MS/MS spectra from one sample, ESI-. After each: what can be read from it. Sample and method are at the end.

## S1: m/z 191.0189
133.013 = 100 "C4H5O5-", 111.007 = 76 "C5H3O3-", 173.007 = 31 "C6H5O6-", 191.019 = 22 "C6H7O7- precursor", 112.040 = 22, 85.028 = 21 "C4H5O2-", 157.062 = 17, 154.997 = 17, 117.018 = 16 "C4H5O4-", 129.018 = 15 "C5H5O4-", 115.003 = 11 "C4H3O4-", 88.039 = 11, 113.070 = 8, 72.992 = 8 "C2HO3-", 114.055 = 6, 68.049 = 5, 145.061 = 4, 134.017 = 4
Result: Composition C6H7O7-; not identified further. Elutes at 86 s. Energy setting: 30.

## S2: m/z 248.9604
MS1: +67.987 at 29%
112.984 = 100 "C2F3O2-", 154.973 = 50 "C2F4NaO2-", 92.927 = 30, 112.038 = 27, 68.994 = 11 "CF3-", 153.066 = 10, 171.077 = 10, 169.998 = 8, 90.938 = 5, 136.909 = 5, 133.013 = 4, 191.019 = 4, 74.023 = 4, 212.000 = 4, 168.009 = 3, 58.990 = 3, 197.056 = 3, 111.007 = 3
Result: Composition C4F6NaO4-; not identified further. This ion alone may not settle the call. Elutes at 93 s. Energy setting: 30.

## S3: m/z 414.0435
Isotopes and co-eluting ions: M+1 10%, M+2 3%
346.054 = 100 "C10H13N5O7P-", 78.957 = 61, 96.968 = 20 "H2O4P-", 134.047 = 18 "C5H4N5-", 211.002 = 14, 347.058 = 7, 368.040 = 6, 94.924 = 4, 92.927 = 4, 192.990 = 3, 150.979 = 3, 214.973 = 2
Result: Composition C11H14N5NaO9P-; not identified further. This ion alone may not settle the call. Elutes at 94 s. Energy setting: 30.

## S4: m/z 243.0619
153.030 = 100 "C6H5N2O3-", 183.040 = 12 "C7H7N2O4-", 145.014 = 11, 140.034 = 9 "C6H6NO3-", 166.996 = 8, 101.023 = 6, 111.019 = 4 "C4H3N2O2-", 96.968 = 4, 146.044 = 3, 127.051 = 3, 110.023 = 3 "C5H4NO2-", 154.033 = 3, 128.034 = 3, 182.080 = 3, 114.018 = 2
Result: Formula C9H12N2O6, ion [M-H]-. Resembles Pseudouridine (OCC1OC(c2cnc(O)nc2O)C(O)C1O) but not peak for peak; possibly an isomer. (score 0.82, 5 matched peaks). Elutes at 94 s. Energy setting: 30.

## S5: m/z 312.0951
134.047 = 100 "C5H4N5-", 266.088 = 6 "C10H12N5O4-", 135.050 = 3, 271.191 = 2, 156.836 = 2, 116.911 = 2
Result: Composition C11H14N5O6-; not identified further. Elutes at 177 s. Energy setting: 30.

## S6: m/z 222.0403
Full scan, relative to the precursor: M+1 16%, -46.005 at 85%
160.038 = 100 "C9H6NO2-", 185.874 = 70, 162.019 = 63, 150.056 = 25 "C8H8NO2-", 222.040 = 20 "C10H8NO5- precursor", 134.060 = 15 "C8H8NO-", 178.049 = 10 "C9H8NO3-", 161.043 = 8, 186.876 = 8, 176.033 = 8 "C9H6NO3-", 115.920 = 8, 177.845 = 7, 176.836 = 5, 184.878 = 5, 99.924 = 5, 118.898 = 5, 134.893 = 3, 163.021 = 2
Result: Composition C10H8NO5-; not identified further. Elutes at 203 s. Energy setting: 30.

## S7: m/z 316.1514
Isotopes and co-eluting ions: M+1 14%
200.140 = 100, 115.003 = 44 "C4H3O4-", 201.124 = 42 "C9H17N2O3-", 88.039 = 26 "C3H6NO2-", 316.153 = 25, 272.164 = 17, 71.012 = 13, 132.029 = 10 "C4H6NO4-", 202.126 = 5, 183.115 = 3, 184.850 = 3
Result: Composition C13H22N3O6-; not identified further. Elutes at 206 s. Energy setting: 30.

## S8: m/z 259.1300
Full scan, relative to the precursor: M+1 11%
130.087 = 100 "C6H12NO2-", 241.119 = 60, 197.129 = 33 "C10H17N2O2-", 259.130 = 18 "C11H19N2O5- precursor", 128.034 = 12 "C5H6NO3-", 171.149 = 9 "C9H19N2O-", 215.141 = 4, 131.089 = 4, 101.004 = 3, 242.124 = 3, 180.102 = 3, 174.997 = 3, 198.133 = 3, 129.020 = 2, 165.020 = 2, 146.937 = 2
Result: C11H19N2O5-; most likely C11H20N2O5 as [M-H]-. No structure assigned. Elutes at 268 s. Energy setting: 30.
Possible structures for C11H20N2O5 [M-H]- (probability): Glu-Leu, CC(C)CC(NC(=O)C(N)CCC(=O)O)C(=O)O 0.22 | glutamylisoleucine, CCC(C)C(NC(=O)C(N)CCC(=O)O)C(=O)O 0.11 | not listed 0.67

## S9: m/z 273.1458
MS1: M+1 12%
145.061 = 100 "C5H9N2O3-", 187.072 = 69 "C7H11N2O4-", 127.051 = 36 "C5H7N2O2-", 125.071 = 30 "C6H9N2O-", 273.146 = 30 "C12H21N2O5- precursor", 169.061 = 28 "C7H9N2O3-", 143.082 = 11 "C6H11N2O2-", 128.034 = 6 "C5H6NO3-", 229.880 = 6, 58.028 = 5, 87.007 = 3, 228.885 = 3, 188.076 = 2, 62.095 = 2, 88.076 = 2, 225.279 = 2, 234.982 = 2, 190.069 = 2
Result: C12H21N2O5-; most likely C12H22N2O5 as [M-H]-. No structure assigned. Elutes at 377 s. Energy setting: 30.
Possible structures for C12H22N2O5 [M-H]- (probability): N(2)-(3-hydroxy-3-methylhexanoyl)-glutamine, CCCC(C)(O)CC(=O)NC(CCC(N)=O)C(=O)O 0.11 | 5-amino-2-(3-hydroxyheptanoylamino)-5-oxopentanoic acid, CCCCC(O)CC(=O)NC(CCC(N)=O)C(=O)O (in silico) 0.03 | not listed 0.86

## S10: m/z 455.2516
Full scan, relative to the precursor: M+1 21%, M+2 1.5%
339.238 = 100 "C17H31N4O3-", 115.002 = 71 "C4H3O4-", 340.221 = 59 "C17H30N3O4-", 226.157 = 33, 455.253 = 33 "C21H35N4O7- precursor", 132.029 = 24 "C4H6NO4-", 411.264 = 21, 88.039 = 20 "C3H6NO2-", 71.012 = 16, 129.102 = 14 "C6H13N2O-", 322.211 = 13 "C17H28N3O3-", 209.128 = 13 "C11H17N2O2-", 298.179 = 10 "C19H24NO2-", 130.086 = 10 "C6H12NO2-", 201.124 = 8, 155.081 = 8 "C7H11N2O2-", 166.087 = 6 "C9H12NO2-"
Result: C21H35N4O7-; most likely C21H36N4O7 as [M-H]-. No structure assigned. Elutes at 429 s. Energy setting: 30.

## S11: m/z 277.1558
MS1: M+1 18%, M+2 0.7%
129.102 = 100 "C6H13N2O-", 277.155 = 93 "C15H21N2O3- precursor", 131.012 = 29, 164.071 = 28 "C9H10NO2-", 147.044 = 26 "C9H7O2-", 192.990 = 16, 233.165 = 15 "C14H21N2O-", 145.028 = 11 "C9H5O2-", 130.015 = 7, 233.043 = 5, 146.011 = 4, 212.996 = 3, 91.054 = 3, 144.031 = 2
Result: Composition C15H21N2O3-; not identified further. Class: Carboxylic acids and derivatives. Elutes at 452 s. Energy setting: 30.

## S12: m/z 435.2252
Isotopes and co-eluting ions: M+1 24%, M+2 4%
200.140 = 100, 405.216 = 68, 129.102 = 34 "C6H13N2O-", 104.034 = 25 "C3H6NO3-", 74.023 = 19 "C2H4NO2-", 172.077 = 18, 348.195 = 18, 373.226 = 16, 435.227 = 12, 361.226 = 8, 226.157 = 7, 86.024 = 7 "C3H4NO2-", 164.071 = 6 "C9H10NO2-", 406.216 = 6, 221.092 = 4 "C11H13N2O3-", 201.143 = 4, 304.203 = 3, 323.963 = 3
Result: C21H31N4O6-; most likely C21H32N4O6 as [M-H]-. No structure assigned. Elutes at 452 s. Energy setting: 30.

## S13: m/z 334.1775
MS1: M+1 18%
186.124 = 100, 164.071 = 57 "C9H10NO2-", 334.176 = 38 "C17H24N3O4- precursor", 290.188 = 10, 147.044 = 9 "C9H7O2-", 169.097 = 6 "C8H13N2O2-", 187.128 = 6, 191.119 = 5, 115.087 = 4 "C5H11N2O-", 230.988 = 3, 177.820 = 2, 52.044 = 2
Result: C17H24N3O4-; most likely C17H25N3O4 as [M-H]-. No structure assigned. Elutes at 457 s. Energy setting: 30.
Possible structures for C17H25N3O4 [M-H]- (probability): Gly-Leu-Phe, CC(C)CC(NC(=O)CN)C(=O)NC(Cc1ccccc1)C(=O)O 0.07 | Gly-Ile-Phe, CCC(C)C(NC(=O)CN)C(=O)NC(Cc1ccccc1)C(=O)O 0.04 | not listed 0.89

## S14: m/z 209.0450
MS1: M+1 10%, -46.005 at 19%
121.028 = 100 "C7H5O2-", 209.045 = 13 "C10H9O5- precursor", 122.032 = 5, 145.007 = 5, 125.000 = 3
Result: Composition C10H9O5-; not identified further. Elutes at 482 s. Energy setting: 30.

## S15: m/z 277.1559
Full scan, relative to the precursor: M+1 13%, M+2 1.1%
129.102 = 100 "C6H13N2O-", 277.155 = 91 "C15H21N2O3- precursor", 147.044 = 27 "C9H7O2-", 164.071 = 25 "C9H10NO2-", 131.012 = 15, 192.990 = 15, 233.165 = 14 "C14H21N2O-", 145.028 = 7 "C9H5O2-", 209.045 = 6, 121.028 = 4, 233.043 = 4, 130.017 = 3, 141.103 = 3, 146.011 = 2
Result: Composition C15H21N2O3-; not identified further. Elutes at 483 s. Energy setting: 30.

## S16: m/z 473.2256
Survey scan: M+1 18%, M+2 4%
128.034 = 100 "C5H6NO3-", 241.119 = 69 "C14H15N3O-•", 323.163 = 51, 438.187 = 41, 166.086 = 24 "C9H12NO2-", 130.087 = 18 "C6H12NO2-", 156.066 = 17 "C7H10NO3-", 279.170 = 15 "C15H23N2O3-", 152.070 = 13 "C8H10NO2-", 420.179 = 12, 473.228 = 10, 456.204 = 9, 197.129 = 9, 239.104 = 7, 113.035 = 6 "C4H5N2O2-", 196.062 = 6, 82.029 = 6 "C4H4NO-", 180.102 = 6 "C10H14NO2-"
Result: C20H33N4O9-; most likely C20H34N4O9 as [M-H]-. No structure assigned. Elutes at 491 s. Energy setting: 30.

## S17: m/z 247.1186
173.081 = 100 "C8H13O4-", 111.081 = 42 "C7H11O-", 176.997 = 28, 218.030 = 23, 217.036 = 16, 247.117 = 14 "C11H19O6- precursor", 115.019 = 14, 94.994 = 12, 202.020 = 12, 174.024 = 8, 130.017 = 8, 92.995 = 7, 113.001 = 5, 201.021 = 5, 131.012 = 5, 203.034 = 5, 144.990 = 4, 219.027 = 3
Result: Composition C11H19O6-; not identified further. Elutes at 492 s. Energy setting: 30.

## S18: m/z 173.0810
111.081 = 100 "C7H11O-", 173.081 = 95 "C8H13O4- precursor", 129.091 = 12 "C7H13O2-", 83.049 = 5 "C5H7O-", 112.084 = 4, 152.996 = 4, 132.990 = 3, 155.034 = 3, 87.007 = 3, 104.994 = 2
Result: C8H13O4-; most likely C8H14O4 as [M-H]-. No structure assigned. Elutes at 501 s. Energy setting: 30.
Possible structures for C8H14O4 [M-H]- (probability): Suberic acid, O=C(O)CCCCCCC(=O)O 0.23 | not listed 0.77

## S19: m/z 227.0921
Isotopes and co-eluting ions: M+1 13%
139.111 = 100 "C9H15O-", 142.991 = 29, 162.997 = 27, 186.999 = 15, 227.092 = 13 "C11H15O5- precursor", 183.101 = 10 "C10H15O3-", 207.004 = 7, 140.116 = 7, 166.992 = 6, 165.092 = 4, 181.008 = 3, 87.007 = 3, 99.924 = 3, 72.946 = 2, 156.909 = 2, 131.160 = 2
Result: C11H15O5-; most likely C11H16O5 as [M-H]-. No structure assigned. Elutes at 543 s. Energy setting: 30.
Possible structures for C11H16O5 [M-H]- (probability): CC1=CC(=O)OC1(O)CCC(C)CC(=O)O 0.06 | not listed 0.94

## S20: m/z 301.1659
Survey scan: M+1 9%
113.023 = 100 "C5H5O3-", 187.133 = 98 "C10H19O3-", 69.033 = 58 "C4H5O-", 301.169 = 46, 260.999 = 42, 240.988 = 35, 232.986 = 34, 131.034 = 33 "C5H7O4-", 280.984 = 30, 197.003 = 22, 216.990 = 19, 252.990 = 12, 214.994 = 11, 236.997 = 11, 283.154 = 10, 221.002 = 9, 197.155 = 7, 67.973 = 7
Result: C15H25O6-; most likely C15H26O6 as [M-H]-. No structure assigned. Elutes at 802 s. Energy setting: 30.
Possible structures for C15H26O6 [M-H]- (probability): O=C(O)CCCCCCCCCOC(=O)CCCC(=O)O (in silico) 0.14 | CC(CCCCCCCC(=O)O)OC(=O)CCCC(=O)O (in silico) 0.04 | not listed 0.82

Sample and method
Organism: Homo sapiens
Mass spectrometer: Agilent 6545 QTOF
Strain: MDA-MB-231
Genotype: KDM2B knockdown (shKDM2B)
Material: breast cancer cells
Extract: 80% methanol
This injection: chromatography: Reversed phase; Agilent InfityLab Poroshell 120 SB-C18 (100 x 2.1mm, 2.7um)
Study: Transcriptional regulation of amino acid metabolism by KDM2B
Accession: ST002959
